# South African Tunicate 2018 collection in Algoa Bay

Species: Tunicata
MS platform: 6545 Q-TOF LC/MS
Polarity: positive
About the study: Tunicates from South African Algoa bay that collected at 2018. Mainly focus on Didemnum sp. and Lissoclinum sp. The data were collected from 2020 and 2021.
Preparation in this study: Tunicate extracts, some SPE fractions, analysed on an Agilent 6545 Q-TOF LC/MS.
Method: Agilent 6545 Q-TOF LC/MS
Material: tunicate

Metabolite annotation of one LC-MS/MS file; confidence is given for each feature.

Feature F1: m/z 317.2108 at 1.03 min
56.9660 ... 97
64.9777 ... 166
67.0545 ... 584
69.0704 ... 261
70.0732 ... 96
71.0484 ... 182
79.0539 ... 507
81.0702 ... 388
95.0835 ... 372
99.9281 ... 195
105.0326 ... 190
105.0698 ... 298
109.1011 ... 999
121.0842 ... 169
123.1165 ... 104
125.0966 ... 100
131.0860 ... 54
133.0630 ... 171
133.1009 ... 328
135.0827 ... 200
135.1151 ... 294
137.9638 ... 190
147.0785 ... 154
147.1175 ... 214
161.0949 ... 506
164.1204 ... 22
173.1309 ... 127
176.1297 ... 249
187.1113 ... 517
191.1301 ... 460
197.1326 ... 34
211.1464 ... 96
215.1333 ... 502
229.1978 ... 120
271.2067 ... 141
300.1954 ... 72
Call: Composition C20H29O3+; not identified further. (p = 1.00).
Structure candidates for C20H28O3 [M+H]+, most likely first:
  hydroxyretinoate, CC(C=CC1=C(C)C(O)CCC1(C)C)=CC=CC(C)=CC(=O)O 0.23
  CC(C=CC=C(C)C1C=C2C(C)(C)CCCC2(C)O1)=CC(=O)O 0.03
  something else 0.74
Peaks:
  67.0545 C5H7+
  69.0704 C5H9+
  71.0484 C4H7O+
  79.0539 C6H7+
  81.0702 C6H9+
  105.0326 C7H5O+
  105.0698 C8H9+
  109.1011 C8H13+
  123.1165 C9H15+
  125.0966 C8H13O+
  131.0860 C10H11+
  133.1009 C10H13+
  147.1175 C11H15+
  187.1113 C13H15O+
  271.2067 C19H27O+ (CH2O2 lost)

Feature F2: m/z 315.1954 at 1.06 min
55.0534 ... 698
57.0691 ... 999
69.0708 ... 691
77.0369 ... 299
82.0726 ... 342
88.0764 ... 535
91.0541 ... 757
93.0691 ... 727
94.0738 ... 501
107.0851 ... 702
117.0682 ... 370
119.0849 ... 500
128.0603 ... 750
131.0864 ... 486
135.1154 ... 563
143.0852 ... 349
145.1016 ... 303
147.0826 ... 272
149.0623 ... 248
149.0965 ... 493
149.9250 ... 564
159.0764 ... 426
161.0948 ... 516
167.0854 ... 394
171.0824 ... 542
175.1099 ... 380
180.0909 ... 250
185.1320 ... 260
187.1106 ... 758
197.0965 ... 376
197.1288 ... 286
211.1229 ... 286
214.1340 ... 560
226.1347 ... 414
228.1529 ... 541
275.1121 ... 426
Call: Composition C20H27O3+; not identified further. (p = 0.99).
Peaks:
  55.0534 C4H7+
  57.0691 C4H9+
  69.0708 C5H9+
  91.0541 C7H7+
  93.0691 C7H9+
  107.0851 C8H11+
  119.0849 C9H11+
  131.0864 C10H11+
  143.0852 C11H11+
  145.1016 C11H13+
  149.0965 C10H13O+
  167.0854 C13H11+
  185.1320 C14H17+
  187.1106 C13H15O+
  197.0965 C14H13O+
  214.1340 C15H18O+•
  226.1347 C16H18O+•

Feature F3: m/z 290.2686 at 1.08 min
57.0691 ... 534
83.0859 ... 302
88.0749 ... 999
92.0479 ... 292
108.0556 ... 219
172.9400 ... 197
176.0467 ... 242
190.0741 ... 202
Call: Composition C16H36NO3+; not identified further. (p = 0.97).
Structure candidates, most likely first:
  hydroxyhexadecanoate, CCCCCCCCCCCCCCC(O)C(=O)O as [M+NH4]+ 0.29
  1-[bis(2-hydroxyethyl)amino]dodecan-2-ol, CCCCCCCCCCC(O)CN(CCO)CCO as [M+H]+ 0.03
  something else 0.68
Peaks:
  57.0691 C4H9+
  83.0859 C6H11+
  88.0749 C4H10NO+
